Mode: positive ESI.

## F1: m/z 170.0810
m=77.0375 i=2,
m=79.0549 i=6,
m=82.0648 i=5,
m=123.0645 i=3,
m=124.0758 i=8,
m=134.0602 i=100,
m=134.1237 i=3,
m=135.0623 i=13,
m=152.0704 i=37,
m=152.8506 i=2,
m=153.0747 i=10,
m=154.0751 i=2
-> pyridoxine, C8H11NO3, [M+H]+, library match (level 2). SMILES Cc1ncc(CO)c(CO)c1O. It comes off at 1.5 min.
Assigned peaks: 79.0549: C6H7+ (loss of C2H5NO3) | 124.0758: C7H10NO+ (loss of CH2O2) | 134.0602: C8H8NO+ (loss of 2 H2O) | 152.0704: C8H10NO2+ (loss of H2O)

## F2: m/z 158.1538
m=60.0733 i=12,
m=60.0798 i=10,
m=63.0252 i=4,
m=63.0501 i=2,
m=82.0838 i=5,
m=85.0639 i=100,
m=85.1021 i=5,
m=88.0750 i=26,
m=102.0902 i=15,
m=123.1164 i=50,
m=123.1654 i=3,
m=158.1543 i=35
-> Likely formula C9H19NO ([M+H]+, ion C9H20NO+). It comes off at 1.5 min.
Assigned peaks: 60.0798: C3H10N+ (loss of C6H10O) | 85.0639: C5H9O+ (loss of C4H11N) | 88.0750: C4H10NO+ (loss of C5H10) | 123.1164: C9H15+ (loss of H2O + NH3) | 158.1543: C9H20NO+ (precursor)
Candidates for C9H19NO [M+H]+, with the chance of each: 13% 2,2,6,6-Tetramethyl-4-piperidinol, CC1(C)CC(O)CC(C)(C)N1 | 4% 2-tert-butyloxan-3-amine, CC(C)(C)C1OCCCC1N | 3% 3-methyl-N-(2-methylpropyl)butanamide, CC(C)CNC(=O)CC(C)C | 80% other

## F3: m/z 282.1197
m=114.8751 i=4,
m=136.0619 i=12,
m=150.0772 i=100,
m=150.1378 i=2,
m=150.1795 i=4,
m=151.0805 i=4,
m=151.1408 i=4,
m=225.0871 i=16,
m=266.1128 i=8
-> The ion is C11H16N5O4+. Likely class: Purine nucleosides. It comes off at 1.5 min.
Assigned peaks: 136.0619: C5H6N5+ | 150.0772: C6H8N5+ | 225.0871: C10H13N2O4+ (loss of CH3N3)

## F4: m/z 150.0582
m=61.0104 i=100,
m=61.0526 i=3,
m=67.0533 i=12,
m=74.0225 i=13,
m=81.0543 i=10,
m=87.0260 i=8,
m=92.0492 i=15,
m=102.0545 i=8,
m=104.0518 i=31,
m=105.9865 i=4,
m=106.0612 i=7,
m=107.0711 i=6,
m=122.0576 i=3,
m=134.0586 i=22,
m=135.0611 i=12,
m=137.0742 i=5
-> Likely formula C5H11NO2S ([M+H]+, ion C5H12NO2S+). It comes off at 1.6 min.
Assigned peaks: 61.0104: C2H5S+ (loss of C3H7NO2) | 67.0533: C5H7+ (loss of H5NO2S) | 87.0260: C4H7S+ (loss of CH5NO2) | 102.0545: C4H8NO2+ (loss of CH4S) | 104.0518: C4H10NS+ (loss of CH2O2)
Candidates for C5H11NO2S [M+H]+, with the chance of each: 27% Methionine, CSCCC(N)C(=O)O | 5% 2-(2-sulfanylethylamino)propanoic acid, CC(NCCS)C(=O)O | 68% other

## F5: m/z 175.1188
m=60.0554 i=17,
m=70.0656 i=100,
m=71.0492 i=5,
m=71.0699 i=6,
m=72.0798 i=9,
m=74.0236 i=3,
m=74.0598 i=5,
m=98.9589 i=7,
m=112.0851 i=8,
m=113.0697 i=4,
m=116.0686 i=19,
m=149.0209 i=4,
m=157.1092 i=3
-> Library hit: Arginine; C6H14N4O2; [M+H]+; N=C(N)NCCCC(N)C(=O)O. Class: Organic acids and derivatives > Carboxylic acids and derivatives. It comes off at 1.6 min.
Assigned peaks: 70.0656: C4H8N+ | 71.0492: C4H7O+ | 72.0798: C4H10N+

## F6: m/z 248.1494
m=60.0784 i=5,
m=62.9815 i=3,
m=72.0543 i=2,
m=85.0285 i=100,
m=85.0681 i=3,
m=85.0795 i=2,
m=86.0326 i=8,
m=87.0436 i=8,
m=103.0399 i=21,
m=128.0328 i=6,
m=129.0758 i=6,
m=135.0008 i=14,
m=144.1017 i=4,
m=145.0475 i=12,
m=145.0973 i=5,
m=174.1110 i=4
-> Level 3: CAR 4:0;O | C11H21NO5 | [M+H]+. It comes off at 1.6 min.
Assigned peaks: 85.0285: C4H5O2+ | 87.0436: C4H7O2+ | 103.0399: C4H7O3+

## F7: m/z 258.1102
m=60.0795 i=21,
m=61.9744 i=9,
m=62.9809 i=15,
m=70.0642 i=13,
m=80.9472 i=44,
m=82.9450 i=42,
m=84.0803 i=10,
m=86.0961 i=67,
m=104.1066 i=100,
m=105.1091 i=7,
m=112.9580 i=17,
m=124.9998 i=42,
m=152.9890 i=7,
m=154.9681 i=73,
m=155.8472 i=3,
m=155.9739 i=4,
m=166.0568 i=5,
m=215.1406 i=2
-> The ion is C8H21NO6P+. It comes off at 1.7 min.
Assigned peaks: 70.0642: C4H8N+ | 84.0803: C5H10N+ | 86.0961: C5H12N+ | 104.1066: C5H14NO+ | 124.9998: C2H6O4P+

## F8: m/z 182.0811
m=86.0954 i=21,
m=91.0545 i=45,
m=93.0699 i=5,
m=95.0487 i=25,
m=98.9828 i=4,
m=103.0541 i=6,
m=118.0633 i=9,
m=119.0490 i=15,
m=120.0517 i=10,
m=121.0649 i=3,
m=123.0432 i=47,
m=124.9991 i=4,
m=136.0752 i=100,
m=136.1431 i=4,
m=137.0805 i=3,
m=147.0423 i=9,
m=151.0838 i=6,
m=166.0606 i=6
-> Formula C9H11NO3, ion [M+H]+. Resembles Tyrosine (NC(Cc1ccc(O)cc1)C(=O)O) but not peak for peak; possibly an isomer. It comes off at 1.8 min.
Assigned peaks: 91.0545: C7H7+ (loss of C2H5NO3) | 95.0487: C6H7O+ (loss of C3H5NO2) | 103.0541: C8H7+ (loss of CH5NO3) | 119.0490: C8H7O+ (loss of CH5NO2) | 123.0432: C7H7O2+ (loss of C2H5NO) | 136.0752: C8H10NO+ (loss of CH2O2)

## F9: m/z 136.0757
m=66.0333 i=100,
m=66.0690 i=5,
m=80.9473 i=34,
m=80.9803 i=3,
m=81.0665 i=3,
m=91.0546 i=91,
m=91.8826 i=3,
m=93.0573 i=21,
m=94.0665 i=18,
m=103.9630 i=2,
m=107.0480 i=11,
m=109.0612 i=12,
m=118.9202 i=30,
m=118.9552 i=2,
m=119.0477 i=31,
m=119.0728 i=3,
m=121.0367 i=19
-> The ion is C8H10NO+. May be an in-source fragment. It comes off at 1.8 min.
Assigned peaks: 66.0333: C4H4N+ (loss of C4H6O) | 91.0546: C7H7+ (loss of CH3NO)

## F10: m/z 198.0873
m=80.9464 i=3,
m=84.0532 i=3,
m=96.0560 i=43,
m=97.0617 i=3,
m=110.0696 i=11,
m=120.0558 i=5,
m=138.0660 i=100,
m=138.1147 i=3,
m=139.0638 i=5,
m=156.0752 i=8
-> Likely formula C8H11N3O3 ([M+H]+, ion C8H12N3O3+). It comes off at 1.9 min.
Assigned peaks: 96.0560: C4H6N3+ | 120.0558: C6H6N3+ (loss of C2H6O3) | 138.0660: C6H8N3O+ (loss of C2H4O2)
Candidates for C8H11N3O3 [M+H]+, with the chance of each: 19% 3-(2-acetamido-1H-imidazol-5-yl)propanoic acid, CC(=O)Nc1ncc(CCC(=O)O)[nH]1 | 3% CC(=O)Nc1nc[nH]c1CCC(=O)O (in silico) | 78% other

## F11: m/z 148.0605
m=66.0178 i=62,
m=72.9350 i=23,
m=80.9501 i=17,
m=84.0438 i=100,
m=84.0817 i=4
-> The ion is C5H10NO4+. It comes off at 2.3 min.
Assigned peaks: 84.0438: C4H6NO+ (loss of CH2O2 + H2O)

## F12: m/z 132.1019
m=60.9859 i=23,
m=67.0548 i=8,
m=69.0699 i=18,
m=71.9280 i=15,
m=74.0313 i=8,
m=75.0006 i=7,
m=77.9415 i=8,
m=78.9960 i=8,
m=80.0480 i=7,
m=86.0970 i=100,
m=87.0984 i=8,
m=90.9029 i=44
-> Likely formula C6H13NO2 ([M+H]+, ion C6H14NO2+). Likely class: Carboxylic acids and derivatives. It comes off at 2.4 min.
Assigned peaks: 67.0548: C5H7+ (loss of CH7NO2) | 69.0699: C5H9+ (loss of CH5NO2) | 86.0970: C5H12N+ (loss of CH2O2)
Candidates for C6H13NO2 [M+H]+, with the chance of each: 49% Leucine, CC(C)CC(N)C(=O)O | 10% Isoleucine, CCC(C)C(N)C(=O)O | 7% Norleucine, CCCCC(N)C(=O)O | 34% other

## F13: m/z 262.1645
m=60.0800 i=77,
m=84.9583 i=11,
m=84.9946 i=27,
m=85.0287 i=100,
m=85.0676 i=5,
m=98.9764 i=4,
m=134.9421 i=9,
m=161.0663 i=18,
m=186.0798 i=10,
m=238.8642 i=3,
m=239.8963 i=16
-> CAR 5:0;O, C12H23NO5, [M+H]+; acylcarnitine by its class-specific fragments. It comes off at 2.5 min.
Assigned peaks: 60.0800: C3H10N+ | 85.0287: C4H5O2+

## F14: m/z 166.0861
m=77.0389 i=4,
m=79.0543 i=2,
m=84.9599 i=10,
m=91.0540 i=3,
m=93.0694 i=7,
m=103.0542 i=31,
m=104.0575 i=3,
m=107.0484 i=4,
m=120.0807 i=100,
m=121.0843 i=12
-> Neutral formula C9H11NO2 ([M+H]+); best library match Phenylalanine, SMILES NC(Cc1ccccc1)C(=O)O. Belongs to Carboxylic acids and derivatives. It comes off at 3.5 min.
Assigned peaks: 77.0389: C6H5+ phenyl | 79.0543: C6H7+ (loss of C3H5NO2) | 91.0540: C7H7+ benzyl/tropylium | 93.0694: C7H9+ (loss of C2H3NO2) | 103.0542: C8H7+ (loss of CH5NO2) | 107.0484: C7H7O+ (loss of C2H5NO) | 120.0807: C8H10N+ phenylalanine immonium

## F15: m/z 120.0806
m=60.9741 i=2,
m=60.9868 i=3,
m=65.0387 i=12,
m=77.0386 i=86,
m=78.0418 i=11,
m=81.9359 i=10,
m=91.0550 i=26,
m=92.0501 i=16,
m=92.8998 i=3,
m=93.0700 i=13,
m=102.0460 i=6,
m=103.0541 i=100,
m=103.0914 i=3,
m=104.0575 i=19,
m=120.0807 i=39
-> The ion is C8H10N+. May be an in-source fragment. It comes off at 3.5 min.
Assigned peaks: 65.0387: C5H5+ (loss of C3H5N) | 77.0386: C6H5+ (loss of C2H5N) | 91.0550: C7H7+ (loss of CH3N) | 92.0501: C6H6N+ (loss of C2H4) | 93.0700: C7H9+ (loss of HCN) | 103.0541: C8H7+ (loss of NH3) | 120.0807: C8H10N+ (precursor)

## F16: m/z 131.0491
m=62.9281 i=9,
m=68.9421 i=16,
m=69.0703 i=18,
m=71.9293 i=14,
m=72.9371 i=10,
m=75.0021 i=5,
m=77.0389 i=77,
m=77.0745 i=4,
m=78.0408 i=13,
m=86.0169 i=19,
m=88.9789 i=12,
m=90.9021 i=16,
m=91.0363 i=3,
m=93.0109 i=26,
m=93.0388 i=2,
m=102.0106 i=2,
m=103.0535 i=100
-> Likely formula C9H6O ([M+H]+, ion C9H7O+). It comes off at 3.6 min.
Assigned peaks: 77.0389: C6H5+ (loss of C3H2O) | 103.0535: C8H7+ (loss of CO)
Candidates, with the chance of each: 7% Cinnamic acid, O=C(O)C=Cc1ccccc1 as [M+H-H2O]+ | 4% 10-oxatricyclo[5.2.1.02,6]deca-1,3,6,8-tetraene, C1=Cc2c(c3ccc2o3)C1 as [M+H]+ | 3% 3-cyclohexa-1,3-dien-5-yn-1-ylprop-2-enal, O=CC=Cc1c#cccc1 as [M+H]+ | 86% other

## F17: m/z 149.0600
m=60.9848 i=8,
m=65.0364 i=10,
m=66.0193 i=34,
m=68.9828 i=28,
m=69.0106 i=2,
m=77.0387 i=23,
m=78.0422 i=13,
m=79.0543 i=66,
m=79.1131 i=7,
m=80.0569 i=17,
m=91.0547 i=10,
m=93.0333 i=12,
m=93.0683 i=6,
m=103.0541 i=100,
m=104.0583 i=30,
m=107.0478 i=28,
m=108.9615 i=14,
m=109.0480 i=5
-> Likely formula C9H8O2 ([M+H]+, ion C9H9O2+). It comes off at 3.6 min.
Assigned peaks: 77.0387: C6H5+ (loss of C3H4O2) | 79.0543: C6H7+ (loss of C3H2O2) | 91.0547: C7H7+ (loss of C2H2O2) | 93.0333: C6H5O+ (loss of C3H4O) | 103.0541: C8H7+ (loss of CH2O2)

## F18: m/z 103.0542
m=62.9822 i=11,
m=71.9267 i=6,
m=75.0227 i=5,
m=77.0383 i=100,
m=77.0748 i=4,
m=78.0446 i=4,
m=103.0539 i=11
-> The ion is C8H7+. It comes off at 3.6 min.
Assigned peaks: 77.0383: C6H5+ (loss of C2H2) | 103.0539: C8H7+ (precursor)

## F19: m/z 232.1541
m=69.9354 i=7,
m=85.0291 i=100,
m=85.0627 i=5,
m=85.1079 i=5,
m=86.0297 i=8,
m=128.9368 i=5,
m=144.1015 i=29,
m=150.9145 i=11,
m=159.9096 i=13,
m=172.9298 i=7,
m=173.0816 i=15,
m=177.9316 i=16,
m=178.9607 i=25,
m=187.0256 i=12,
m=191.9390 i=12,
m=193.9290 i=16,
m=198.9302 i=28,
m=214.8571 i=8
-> [M+H]+ of CAR 4:0, C11H21NO4 (rule-based lipid annotation). It comes off at 4.6 min.
Assigned peaks: 85.0291: C4H5O2+ | 144.1015: C7H14NO2+ (loss of C4H8O2) | 173.0816: C8H13O4+ (loss of C3H9N)

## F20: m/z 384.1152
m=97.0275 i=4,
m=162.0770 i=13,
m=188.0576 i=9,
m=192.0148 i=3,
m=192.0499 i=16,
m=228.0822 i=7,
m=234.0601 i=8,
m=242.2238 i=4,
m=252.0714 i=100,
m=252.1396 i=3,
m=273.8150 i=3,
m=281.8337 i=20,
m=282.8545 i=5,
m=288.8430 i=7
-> Level 3: C14H17N5O8 | [M+H]+ | S-N6-succinyladenosine or isomer | O=C(O)CC(Nc1ncnc2c1ncn2C1OC(CO)C(O)C1O)C(=O)O. Belongs to Nucleosides, nucleotides, and analogues / Purine nucleosides. It comes off at 6.8 min.
Assigned peaks: 162.0770: C7H8N5+ | 192.0499: C6H10NO6+ | 234.0601: C8H12NO7+

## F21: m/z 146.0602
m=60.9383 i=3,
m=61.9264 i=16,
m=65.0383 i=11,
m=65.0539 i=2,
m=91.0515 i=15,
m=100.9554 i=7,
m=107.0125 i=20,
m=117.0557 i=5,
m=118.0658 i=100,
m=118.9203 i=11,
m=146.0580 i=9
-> The ion is C9H8NO+. It comes off at 7.4 min.
Assigned peaks: 65.0383: C5H5+ (loss of C4H3NO) | 118.0658: C8H8N+ (loss of CO)

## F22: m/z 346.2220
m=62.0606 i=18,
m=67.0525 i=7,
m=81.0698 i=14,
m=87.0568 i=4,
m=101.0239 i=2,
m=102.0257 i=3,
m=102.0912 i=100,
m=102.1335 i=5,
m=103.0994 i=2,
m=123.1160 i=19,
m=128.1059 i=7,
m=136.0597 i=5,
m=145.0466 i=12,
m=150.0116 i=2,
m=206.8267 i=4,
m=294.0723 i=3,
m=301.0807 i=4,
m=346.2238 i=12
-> Likely formula C17H31NO6 ([M+H]+, ion C17H32NO6+). It comes off at 8.4 min.
Assigned peaks: 62.0606: C2H8NO+ | 81.0698: C6H9+ | 102.0912: C5H12NO+ | 123.1160: C9H15+ | 128.1059: C7H14NO+ | 136.0597: C4H10NO4+ | 346.2238: C17H32NO6+ (precursor)
Candidates for C17H31NO6 [M+H]+, with the chance of each: 16% CC1(C)CC(OC(=O)CCC(=O)OCCO)CC(C)(C)N1CCO (in silico) | 5% CC1(C)CC(OCCOC(=O)CCC(=O)O)CC(C)(C)N1CCO (in silico) | 79% other

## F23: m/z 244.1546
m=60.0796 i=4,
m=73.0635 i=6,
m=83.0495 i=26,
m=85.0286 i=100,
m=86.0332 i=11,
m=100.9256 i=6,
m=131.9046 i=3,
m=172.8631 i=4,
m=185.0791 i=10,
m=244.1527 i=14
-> Fragments are those of a acylcarnitine. Mass fits CAR 5:1, C12H21NO4, as [M+H]+. It comes off at 8.4 min.
Assigned peaks: 83.0495: C5H7O+ | 85.0286: C4H5O2+ | 244.1527: C12H22NO4+ (precursor)

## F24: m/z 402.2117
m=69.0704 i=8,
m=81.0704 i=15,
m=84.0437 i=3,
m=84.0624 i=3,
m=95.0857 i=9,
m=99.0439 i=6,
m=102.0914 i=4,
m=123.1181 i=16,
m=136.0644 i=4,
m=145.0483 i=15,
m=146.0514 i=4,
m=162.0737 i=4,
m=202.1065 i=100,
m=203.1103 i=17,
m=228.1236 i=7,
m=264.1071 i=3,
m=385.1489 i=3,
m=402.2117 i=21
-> Likely formula C19H31NO8 ([M+H]+, ion C19H32NO8+). Likely class: Carboxylic acids and derivatives. It comes off at 9.2 min.
Assigned peaks: 69.0704: C5H9+ | 81.0704: C6H9+ | 95.0857: C7H11+ | 99.0439: C5H7O2+ | 102.0914: C5H12NO+ | 202.1065: C9H16NO4+ | 228.1236: C11H18NO4+ | 402.2117: C19H32NO8+ (precursor)
Candidates for C19H31NO8 [M+H]+, with the chance of each: 22% CC1(C)CC(OC(=O)CCC(=O)O)CC(C)(C)N1CCOC(=O)CCC(=O)O (in silico) | 78% other

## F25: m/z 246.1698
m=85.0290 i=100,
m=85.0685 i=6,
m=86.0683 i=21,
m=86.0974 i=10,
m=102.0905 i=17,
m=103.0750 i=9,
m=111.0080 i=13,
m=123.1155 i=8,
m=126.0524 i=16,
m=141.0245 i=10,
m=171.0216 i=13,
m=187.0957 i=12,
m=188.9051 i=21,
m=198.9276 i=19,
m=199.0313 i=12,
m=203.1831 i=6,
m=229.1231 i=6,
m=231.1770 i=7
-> The ion is C12H24NO4+. It comes off at 9.4 min.
Assigned peaks: 85.0290: C4H5O2+ | 102.0905: C5H12NO+ | 103.0750: C5H11O2+ | 111.0080: C5H3O3+ | 187.0957: C9H15O4+ (loss of C3H9N)

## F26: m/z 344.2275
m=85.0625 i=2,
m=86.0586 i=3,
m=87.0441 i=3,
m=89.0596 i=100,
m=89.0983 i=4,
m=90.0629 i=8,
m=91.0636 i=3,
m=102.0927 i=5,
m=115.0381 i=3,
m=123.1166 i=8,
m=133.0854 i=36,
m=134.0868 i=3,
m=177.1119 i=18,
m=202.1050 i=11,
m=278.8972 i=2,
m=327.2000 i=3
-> [M+NH4]+ of C14H30O8: heptaethylene glycol, OCCOCCOCCOCCOCCOCCOCCO. Likely class: Organooxygen compounds. It comes off at 9.9 min.
Assigned peaks: 89.0596: C4H9O2+ | 123.1166: C9H15+ | 133.0854: C6H13O3+ | 177.1119: C8H17O4+
Candidates for C14H30O8 [M+NH4]+, with the chance of each: 92% heptaethylene glycol, OCCOCCOCCOCCOCCOCCOCCO | 8% other

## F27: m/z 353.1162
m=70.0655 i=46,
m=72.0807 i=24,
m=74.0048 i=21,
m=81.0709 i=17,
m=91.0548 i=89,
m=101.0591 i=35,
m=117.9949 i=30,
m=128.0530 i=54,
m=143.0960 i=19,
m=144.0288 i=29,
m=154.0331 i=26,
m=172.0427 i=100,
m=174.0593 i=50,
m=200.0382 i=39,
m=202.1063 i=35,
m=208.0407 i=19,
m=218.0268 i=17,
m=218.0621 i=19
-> Likely formula C16H20N2O5S ([M+H]+, ion C16H21N2O5S+). Likely class: Carboxylic acids and derivatives. It comes off at 10.4 min.
Assigned peaks: 70.0655: C4H8N+ | 72.0807: C4H10N+ | 91.0548: C7H7+ | 101.0591: C5H9O2+ | 117.9949: C3H4NO2S+ | 128.0530: C6H10NS+ | 144.0288: C5H6NO4+ | 172.0427: C7H10NO2S+ | 200.0382: C8H10NO3S+ | 202.1063: C9H16NO4+ | 218.0268: C11H8NO2S+ | 218.0621: C12H12NOS+
Candidates for C16H20N2O5S [M+H]+, with the chance of each: 33% Benzylpenicilloic acid, CC1(C)SC(C(NC(=O)Cc2ccccc2)C(=O)O)NC1C(=O)O | 14% CC1(C)C(C(=O)O)N2C(=O)C(NC(=O)Cc3ccccc3)C2[SH]1O | 53% other

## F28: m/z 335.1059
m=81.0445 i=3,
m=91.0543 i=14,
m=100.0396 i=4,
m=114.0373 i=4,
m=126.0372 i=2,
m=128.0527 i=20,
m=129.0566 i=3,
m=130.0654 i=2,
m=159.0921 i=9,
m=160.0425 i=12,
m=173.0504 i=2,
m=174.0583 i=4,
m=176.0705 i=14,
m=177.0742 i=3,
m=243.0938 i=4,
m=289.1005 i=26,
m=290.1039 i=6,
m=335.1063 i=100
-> Level 3: C16H18N2O4S | [M+H]+ | Penicillin G or isomer | CC1(C)SC2C(NC(=O)Cc3ccccc3)C(=O)N2C1C(=O)O. It comes off at 10.5 min.
Assigned peaks: 81.0445: C4H5N2+ | 91.0543: C7H7+ | 114.0373: C5H8NS+ | 128.0527: C6H10NS+ | 159.0921: C10H11N2+ | 160.0425: C6H10NO2S+ | 176.0705: C10H10NO2+ | 289.1005: C15H17N2O2S+ (loss of CH2O2) | 335.1063: C16H19N2O4S+ (precursor)

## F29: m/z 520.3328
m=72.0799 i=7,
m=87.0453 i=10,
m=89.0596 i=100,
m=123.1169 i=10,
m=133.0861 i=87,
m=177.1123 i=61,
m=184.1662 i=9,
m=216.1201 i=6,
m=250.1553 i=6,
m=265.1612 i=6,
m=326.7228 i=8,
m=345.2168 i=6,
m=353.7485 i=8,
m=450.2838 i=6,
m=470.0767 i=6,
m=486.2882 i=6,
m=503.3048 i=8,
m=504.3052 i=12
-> The ion is C22H50NO12+. Likely class: Organooxygen compounds. It comes off at 11.4 min.
Assigned peaks: 89.0596: C4H9O2+ | 123.1169: C9H15+ | 133.0861: C6H13O3+ | 177.1123: C8H17O4+ | 486.2882: C21H44NO11+ (loss of CH6O) | 503.3048: C22H47O12+ (loss of NH3)

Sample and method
Source: Homo sapiens
Mass spectrometer: 6540 Q-TOF LC/MS
This injection: material: MAIT cells (CD161+ TCR Va7.2+), intracellular extract; treatment: IL-12/IL-18 cytokines; time: 16 h
Data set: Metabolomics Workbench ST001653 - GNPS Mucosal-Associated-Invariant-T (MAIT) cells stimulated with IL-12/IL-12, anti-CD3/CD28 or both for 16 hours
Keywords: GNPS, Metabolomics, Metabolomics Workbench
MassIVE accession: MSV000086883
